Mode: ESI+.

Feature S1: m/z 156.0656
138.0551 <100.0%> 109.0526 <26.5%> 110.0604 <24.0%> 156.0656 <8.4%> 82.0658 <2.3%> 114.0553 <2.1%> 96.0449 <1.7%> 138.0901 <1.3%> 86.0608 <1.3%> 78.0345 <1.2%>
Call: C7H10NO3+; most likely C7H9NO3 as [M+H]+. No structure assigned. It comes off at 4.5 min.
Peak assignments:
109.0526 C6H7NO+•
110.0604 C6H8NO+
138.0551 C7H8NO2+
156.0656 C7H10NO3+ precursor

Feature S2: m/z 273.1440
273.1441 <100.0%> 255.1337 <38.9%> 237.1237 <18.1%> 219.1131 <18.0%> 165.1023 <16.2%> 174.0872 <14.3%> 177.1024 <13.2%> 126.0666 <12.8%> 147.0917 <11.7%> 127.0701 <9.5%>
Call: C12H21N2O5+; most likely C12H20N2O5 as [M+H]+. No structure assigned. Likely class: Diazines. It comes off at 4.5 min.
Peak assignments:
147.0917 C9H11N2+
165.1023 C9H13N2O+
177.1024 C10H13N2O+
219.1131 C12H15N2O2+
237.1237 C12H17N2O3+
255.1337 C12H19N2O4+
273.1441 C12H21N2O5+ precursor
Ranked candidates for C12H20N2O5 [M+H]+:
22% 4-[5-(3,4-dihydroxybutyl)pyrazin-2-yl]butane-1,2,3-triol, OCC(O)CCc1cnc(CC(O)C(O)CO)cn1
6% 1-[6-(4-hydroxybutyl)pyrazin-2-yl]butane-1,2,3,4-tetrol, OCCCCc1cncc(C(O)C(O)C(O)CO)n1
4% 4-[6-(2,3-dihydroxybutyl)pyrazin-2-yl]butane-1,2,3-triol, CC(O)C(O)Cc1cncc(CC(O)C(O)CO)n1
3% 4-[5-(2,3-dihydroxybutyl)pyrazin-2-yl]butane-1,2,3-triol, CC(O)C(O)Cc1cnc(CC(O)C(O)CO)cn1
65% none of these

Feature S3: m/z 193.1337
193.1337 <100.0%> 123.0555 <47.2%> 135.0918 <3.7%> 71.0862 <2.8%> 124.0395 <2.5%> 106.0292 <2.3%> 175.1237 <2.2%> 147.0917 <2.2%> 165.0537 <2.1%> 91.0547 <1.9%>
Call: Ion formula C11H17N2O+; adduct and structure open. It comes off at 4.5 min.
Peak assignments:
71.0862 C5H11+
91.0547 C7H7+
106.0292 C6H4NO+
123.0555 C6H7N2O+
135.0918 C8H11N2+
147.0917 C9H11N2+
175.1237 C11H15N2+
193.1337 C11H17N2O+ precursor

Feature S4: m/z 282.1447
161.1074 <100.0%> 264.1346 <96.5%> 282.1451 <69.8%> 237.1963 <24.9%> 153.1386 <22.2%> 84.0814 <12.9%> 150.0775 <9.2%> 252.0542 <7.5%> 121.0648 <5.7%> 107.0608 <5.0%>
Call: C13H20N3O4+; most likely C13H19N3O4 as [M+H]+. No structure assigned. It comes off at 4.5 min.
Peak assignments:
84.0814 C5H10N+
107.0608 C6H7N2+
121.0648 C8H9O+
153.1386 C9H17N2+
161.1074 C10H13N2+
264.1346 C13H18N3O3+
282.1451 C13H20N3O4+ precursor

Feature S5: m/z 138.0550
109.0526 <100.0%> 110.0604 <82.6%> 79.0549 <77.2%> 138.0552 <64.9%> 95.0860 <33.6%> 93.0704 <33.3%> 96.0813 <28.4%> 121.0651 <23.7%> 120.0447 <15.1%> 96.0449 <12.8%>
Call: Ion formula C7H8NO2+; adduct and structure open. It comes off at 4.6 min.
Peak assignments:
79.0549 C6H7+
96.0449 C5H6NO+
109.0526 C6H7NO+•
110.0604 C6H8NO+
120.0447 C7H6NO+
138.0552 C7H8NO2+ precursor

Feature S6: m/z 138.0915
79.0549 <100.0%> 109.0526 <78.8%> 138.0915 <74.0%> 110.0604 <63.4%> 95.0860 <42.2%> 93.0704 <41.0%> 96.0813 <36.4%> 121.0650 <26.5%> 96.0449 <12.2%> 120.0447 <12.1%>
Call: Ion formula C8H12NO+; adduct and structure open. It comes off at 4.6 min.
Peak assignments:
79.0549 C6H7+
93.0704 C7H9+
95.0860 C7H11+
96.0449 C5H6NO+
96.0813 C6H10N+
109.0526 C6H7NO+•
110.0604 C6H8NO+
121.0650 C8H9O+
138.0915 C8H12NO+ precursor

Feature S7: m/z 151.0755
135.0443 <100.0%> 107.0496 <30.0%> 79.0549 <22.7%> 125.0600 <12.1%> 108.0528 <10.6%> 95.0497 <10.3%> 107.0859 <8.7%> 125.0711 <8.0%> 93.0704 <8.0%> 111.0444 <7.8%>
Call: Ion formula C9H11O2+; adduct and structure open. It comes off at 4.6 min.
Peak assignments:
79.0549 C6H7+
93.0704 C7H9+
95.0497 C6H7O+
107.0496 C7H7O+
107.0859 C8H11+
111.0444 C6H7O2+
125.0600 C7H9O2+
135.0443 C8H7O2+
Ranked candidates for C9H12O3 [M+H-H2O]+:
16% 2,6-Dimethoxy-4-methylphenol, COc1cc(C)cc(OC)c1O
6% 1,2,4-Trimethoxybenzene, COc1ccc(OC)c(OC)c1
3% 1,2,3-trimethoxybenzene, COc1cccc(OC)c1OC
75% none of these

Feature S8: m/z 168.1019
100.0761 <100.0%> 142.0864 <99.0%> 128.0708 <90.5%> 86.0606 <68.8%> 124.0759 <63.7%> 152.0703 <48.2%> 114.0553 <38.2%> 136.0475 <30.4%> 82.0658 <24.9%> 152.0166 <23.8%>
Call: Ion formula C9H14NO2+; adduct and structure open. It comes off at 4.6 min.
Peak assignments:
82.0658 C5H8N+
86.0606 C4H8NO+
100.0761 C5H10NO+
114.0553 C5H8NO2+
124.0759 C7H10NO+
128.0708 C6H10NO2+
142.0864 C7H12NO2+
152.0703 C8H10NO2+

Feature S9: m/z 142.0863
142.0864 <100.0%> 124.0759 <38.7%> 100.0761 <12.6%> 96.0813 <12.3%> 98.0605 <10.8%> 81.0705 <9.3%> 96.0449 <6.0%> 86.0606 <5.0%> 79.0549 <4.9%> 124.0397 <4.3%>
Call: Ion formula C7H12NO2+; adduct and structure open. It comes off at 4.7 min.
Peak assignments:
79.0549 C6H7+
81.0705 C6H9+
86.0606 C4H8NO+
96.0449 C5H6NO+
96.0813 C6H10N+
98.0605 C5H8NO+
100.0761 C5H10NO+
124.0759 C7H10NO+
142.0864 C7H12NO2+ precursor

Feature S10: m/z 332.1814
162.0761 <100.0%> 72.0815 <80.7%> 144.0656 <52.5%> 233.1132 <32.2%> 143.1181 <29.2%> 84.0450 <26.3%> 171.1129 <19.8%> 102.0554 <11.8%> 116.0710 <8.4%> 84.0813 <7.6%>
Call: C14H26N3O6+; most likely C14H25N3O6 as [M+H]+. No structure assigned. It comes off at 4.7 min.
Peak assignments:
72.0815 C4H10N+
84.0450 C4H6NO+
84.0813 C5H10N+
102.0554 C4H8NO2+
116.0710 C5H10NO2+
143.1181 C7H15N2O+
144.0656 C6H10NO3+
162.0761 C6H12NO4+
171.1129 C8H15N2O2+
233.1132 C9H17N2O5+

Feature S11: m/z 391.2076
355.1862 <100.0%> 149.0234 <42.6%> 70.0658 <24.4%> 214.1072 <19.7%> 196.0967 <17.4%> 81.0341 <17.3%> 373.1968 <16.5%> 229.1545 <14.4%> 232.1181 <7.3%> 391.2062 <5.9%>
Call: C17H31N2O8+; most likely C17H30N2O8 as [M+H]+. No structure assigned. Likely class: Carboxylic acids and derivatives. It comes off at 4.7 min.
Peak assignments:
70.0658 C4H8N+
81.0341 C5H5O+
149.0234 C8H5O3+
196.0967 C10H14NO3+
214.1072 C10H16NO4+
229.1545 C11H21N2O3+
232.1181 C10H18NO5+
355.1862 C17H27N2O6+
373.1968 C17H29N2O7+
391.2062 C17H31N2O8+ precursor
Ranked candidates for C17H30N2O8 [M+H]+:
6% CC(C)CC(NC(=O)C1CCCN1CC(=O)C(O)C(O)C(O)CO)C(=O)O (in silico)
5% CCC(C)C(NC(=O)C1CCCN1CC(=O)C(O)C(O)C(O)CO)C(=O)O (in silico)
89% none of these

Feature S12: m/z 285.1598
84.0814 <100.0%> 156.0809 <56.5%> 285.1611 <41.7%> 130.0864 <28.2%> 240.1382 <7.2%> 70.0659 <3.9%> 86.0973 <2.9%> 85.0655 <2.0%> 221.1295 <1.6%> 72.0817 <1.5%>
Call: Best formula C17H20N2O2 as [M+H]+; not identified further. It comes off at 4.8 min.
Peak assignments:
84.0814 C5H10N+
130.0864 C6H12NO2+
156.0809 C11H10N+
240.1382 C16H18NO+
285.1611 C17H21N2O2+ precursor

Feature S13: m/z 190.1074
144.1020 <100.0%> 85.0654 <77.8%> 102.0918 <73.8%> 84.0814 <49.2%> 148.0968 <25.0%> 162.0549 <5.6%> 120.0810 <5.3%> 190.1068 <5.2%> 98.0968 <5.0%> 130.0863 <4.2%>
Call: Ion formula C8H16NO4+; adduct and structure open. It comes off at 4.8 min.
Peak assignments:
84.0814 C5H10N+
85.0654 C5H9O+
98.0968 C6H12N+
102.0918 C5H12NO+
130.0863 C6H12NO2+
144.1020 C7H14NO2+
148.0968 C6H14NO3+
190.1068 C8H16NO4+ precursor

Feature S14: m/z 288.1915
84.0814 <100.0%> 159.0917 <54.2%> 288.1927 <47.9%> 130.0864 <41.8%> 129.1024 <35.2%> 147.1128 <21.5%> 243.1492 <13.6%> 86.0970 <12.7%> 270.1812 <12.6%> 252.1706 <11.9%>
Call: C13H26N3O4+; most likely C13H25N3O4 as [M+H]+. No structure assigned. It comes off at 4.8 min.
Peak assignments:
84.0814 C5H10N+
86.0970 C5H12N+
129.1024 C6H13N2O+
130.0864 C6H12NO2+
147.1128 C6H15N2O2+
159.0917 C10H11N2+
252.1706 C13H22N3O2+
270.1812 C13H24N3O3+
288.1927 C13H26N3O4+ precursor

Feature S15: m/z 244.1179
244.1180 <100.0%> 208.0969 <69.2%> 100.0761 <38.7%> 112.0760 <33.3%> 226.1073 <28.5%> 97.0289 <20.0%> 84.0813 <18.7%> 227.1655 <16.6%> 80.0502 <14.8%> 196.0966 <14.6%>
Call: Ion formula C11H18NO5+; adduct and structure open. It comes off at 4.8 min.
Peak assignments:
80.0502 C5H6N+
84.0813 C5H10N+
97.0289 C5H5O2+
100.0761 C5H10NO+
112.0760 C6H10NO+
196.0966 C10H14NO3+
208.0969 C11H14NO3+
226.1073 C11H16NO4+
244.1180 C11H18NO5+ precursor
Ranked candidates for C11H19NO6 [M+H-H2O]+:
9% O=C1CCCCN1CC1(O)OC(CO)C(O)C1O (in silico)
4% O=C1CCCCN1CC1(O)OCC(O)C(O)C1O (in silico)
87% none of these

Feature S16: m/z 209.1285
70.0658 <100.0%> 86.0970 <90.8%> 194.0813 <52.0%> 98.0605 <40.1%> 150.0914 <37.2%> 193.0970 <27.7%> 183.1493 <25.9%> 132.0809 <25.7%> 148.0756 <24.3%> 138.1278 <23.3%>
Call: Ion formula C11H17N2O2+; adduct and structure open. Likely class: Carboxylic acids and derivatives. It comes off at 4.8 min.
Peak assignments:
70.0658 C4H8N+
86.0970 C5H12N+
98.0605 C5H8NO+
132.0809 C9H10N+
138.1278 C9H16N+
148.0756 C9H10NO+
150.0914 C9H12NO+
193.0970 C10H13N2O2+

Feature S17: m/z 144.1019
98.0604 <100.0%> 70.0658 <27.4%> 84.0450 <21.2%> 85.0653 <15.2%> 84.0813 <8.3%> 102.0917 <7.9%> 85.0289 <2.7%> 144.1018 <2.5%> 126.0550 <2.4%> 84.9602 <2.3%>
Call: Ion formula C7H14NO2+; adduct and structure open. It comes off at 4.8 min.
Peak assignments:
70.0658 C4H8N+
84.0450 C4H6NO+
84.0813 C5H10N+
85.0653 C5H9O+
98.0604 C5H8NO+
102.0917 C5H12NO+
144.1018 C7H14NO2+ precursor

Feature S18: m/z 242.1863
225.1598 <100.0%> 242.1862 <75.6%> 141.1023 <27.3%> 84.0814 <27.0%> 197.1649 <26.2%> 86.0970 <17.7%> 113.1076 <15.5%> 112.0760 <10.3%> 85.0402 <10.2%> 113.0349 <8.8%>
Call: C12H24N3O2+; most likely C12H23N3O2 as [M+H]+. No structure assigned. It comes off at 4.9 min.
Peak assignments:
84.0814 C5H10N+
85.0402 C3H5N2O+
86.0970 C5H12N+
112.0760 C6H10NO+
113.0349 C4H5N2O2+
113.1076 C6H13N2+
141.1023 C7H13N2O+
197.1649 C11H21N2O+
225.1598 C12H21N2O2+
242.1862 C12H24N3O2+ precursor
Ranked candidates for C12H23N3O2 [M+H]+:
40% 3-(4-aminobutyl)-6-(2-methylpropyl)piperazine-2,5-dione, CC(C)CC1NC(=O)C(CCCCN)NC1=O
10% 3-(4-aminobutyl)-6-[(2S)-butan-2-yl]piperazine-2,5-dione, CCC(C)C1NC(=O)C(CCCCN)NC1=O (in silico)
50% none of these

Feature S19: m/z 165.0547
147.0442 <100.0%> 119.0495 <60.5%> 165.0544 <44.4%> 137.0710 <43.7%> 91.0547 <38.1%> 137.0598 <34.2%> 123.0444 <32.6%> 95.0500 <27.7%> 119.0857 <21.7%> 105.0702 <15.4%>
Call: Ion formula C9H9O3+; adduct and structure open. It comes off at 4.9 min.
Peak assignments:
91.0547 C7H7+
95.0500 C6H7O+
119.0495 C8H7O+
123.0444 C7H7O2+
137.0598 C8H9O2+
147.0442 C9H7O2+
165.0544 C9H9O3+ precursor

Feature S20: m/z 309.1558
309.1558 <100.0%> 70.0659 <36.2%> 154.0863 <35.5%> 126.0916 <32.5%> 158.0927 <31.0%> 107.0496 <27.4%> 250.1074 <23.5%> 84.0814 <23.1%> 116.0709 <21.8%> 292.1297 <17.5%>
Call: C14H21N4O4+; most likely C14H20N4O4 as [M+H]+. No structure assigned. It comes off at 4.9 min.
Peak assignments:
70.0659 C4H8N+
84.0814 C5H10N+
107.0496 C7H7O+
116.0709 C5H10NO2+
126.0916 C7H12NO+
154.0863 C8H12NO2+
158.0927 C6H12N3O2+
250.1074 C13H16NO4+
292.1297 C14H18N3O4+
309.1558 C14H21N4O4+ precursor

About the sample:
Species: Streptomyces cattleya
Mass spectrometer: Q Exactive
This injection: medium: R5A; genotype: wild type; extract: PBS
Study: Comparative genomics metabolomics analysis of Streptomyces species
